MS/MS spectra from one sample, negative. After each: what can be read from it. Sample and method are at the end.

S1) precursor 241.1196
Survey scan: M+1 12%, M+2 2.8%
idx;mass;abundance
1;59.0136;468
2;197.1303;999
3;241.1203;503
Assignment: Ion C11H17N2O4-, likely [M-H]- of C11H18N2O4; structure open. (p = 0.92). Observed at 3.9 min. CE 77.

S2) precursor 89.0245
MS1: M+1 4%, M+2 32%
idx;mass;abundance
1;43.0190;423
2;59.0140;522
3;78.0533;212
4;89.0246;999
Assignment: Fragments: 59.0140 C2H3O2-, 43.0190 C2H3O-. Ion formula C3H5O3-; adduct and structure open. (p = 1.00). Observed at 3.9 min. CE 77.

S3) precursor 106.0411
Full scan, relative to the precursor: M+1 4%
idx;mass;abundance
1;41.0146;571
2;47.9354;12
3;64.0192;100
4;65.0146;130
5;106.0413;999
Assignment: Main product ions: 65.0146 C3HN2-, 64.0192 C4H2N-. Ion C5H4N3-, likely [M-H]- of C5H5N3; structure open. (p = 0.90). Observed at 3.9 min. CE 77.
Candidates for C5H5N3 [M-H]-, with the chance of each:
- 0.11 5-ethynyl-1H-imidazol-2-amine, C#Cc1cnc(N)[nH]1
- 0.04 CC(CC#N)=NC#N (in silico)
- 0.85 something else

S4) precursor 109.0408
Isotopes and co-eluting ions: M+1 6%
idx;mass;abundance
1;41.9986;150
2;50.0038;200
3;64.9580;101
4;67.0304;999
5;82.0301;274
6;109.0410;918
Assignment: Fragments: 82.0301 C4H4NO-, 67.0304 C3H3N2-, 50.0038 C3N-. Ion C5H5N2O-, likely [M-H]- of C5H6N2O; structure open. (p = 0.97). Observed at 3.9 min. CE 77.
Candidates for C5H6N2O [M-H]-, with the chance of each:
- 0.36 N-[(Z)-2-cyanoethenyl]acetamide, CC(=O)NC=CC#N
- 0.12 N-(1-cyanoethenyl)acetamide, C=C(C#N)NC(C)=O
- 0.04 1-Acetylimidazole, CC(=O)n1ccnc1
- 0.48 something else

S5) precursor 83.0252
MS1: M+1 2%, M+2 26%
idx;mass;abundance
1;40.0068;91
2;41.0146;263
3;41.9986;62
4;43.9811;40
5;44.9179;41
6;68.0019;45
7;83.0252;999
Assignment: Ion C3H3N2O-, likely [M-H]- of C3H4N2O; structure open. (p = 0.96). Observed at 3.9 min. CE 77.
Candidates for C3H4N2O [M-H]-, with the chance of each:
- 0.43 N-cyanoacetamide, CC(=O)NC#N
- 0.57 something else

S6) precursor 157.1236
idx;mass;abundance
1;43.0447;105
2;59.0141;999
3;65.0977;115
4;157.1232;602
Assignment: Ion C9H17O2-, likely [M-H]- of C9H18O2; structure open. (p = 0.94). Observed at 3.9 min. CE 77.
Candidates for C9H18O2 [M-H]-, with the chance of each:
- 0.29 Heptyl acetate, CCCCCCCOC(C)=O
- 0.71 something else

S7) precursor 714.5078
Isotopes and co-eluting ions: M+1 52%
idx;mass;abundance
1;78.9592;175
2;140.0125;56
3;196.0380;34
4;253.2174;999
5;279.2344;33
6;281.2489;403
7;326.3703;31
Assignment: phosphatidylethanolamine; PE 16:1_18:1; C39H74NO8P; [M-H]-. Observed at 3.9 min. CE 77.

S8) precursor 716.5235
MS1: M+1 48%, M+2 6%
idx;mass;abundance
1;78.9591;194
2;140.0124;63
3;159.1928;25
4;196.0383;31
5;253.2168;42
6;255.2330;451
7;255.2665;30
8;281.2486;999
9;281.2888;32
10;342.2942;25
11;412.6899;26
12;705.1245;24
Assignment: Fragment formulas: 281.2486 C18H33O2-, 255.2330 C16H31O2-. Head-group and chain ions give phosphatidylethanolamine: PE 16:0_18:1, C39H76NO8P, [M-H]-. Chain lengths come from the fragments; sn-positions and double-bond positions are open. Observed at 3.9 min. CE 77.

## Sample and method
Organism or sample type: Escherichia coli
Acquired on: Thermo Orbitrap Exploris 240
Material: bacterial cell pellet
Strain: clinical isolate
Time: 4 h
Dose: 4x MIC
Data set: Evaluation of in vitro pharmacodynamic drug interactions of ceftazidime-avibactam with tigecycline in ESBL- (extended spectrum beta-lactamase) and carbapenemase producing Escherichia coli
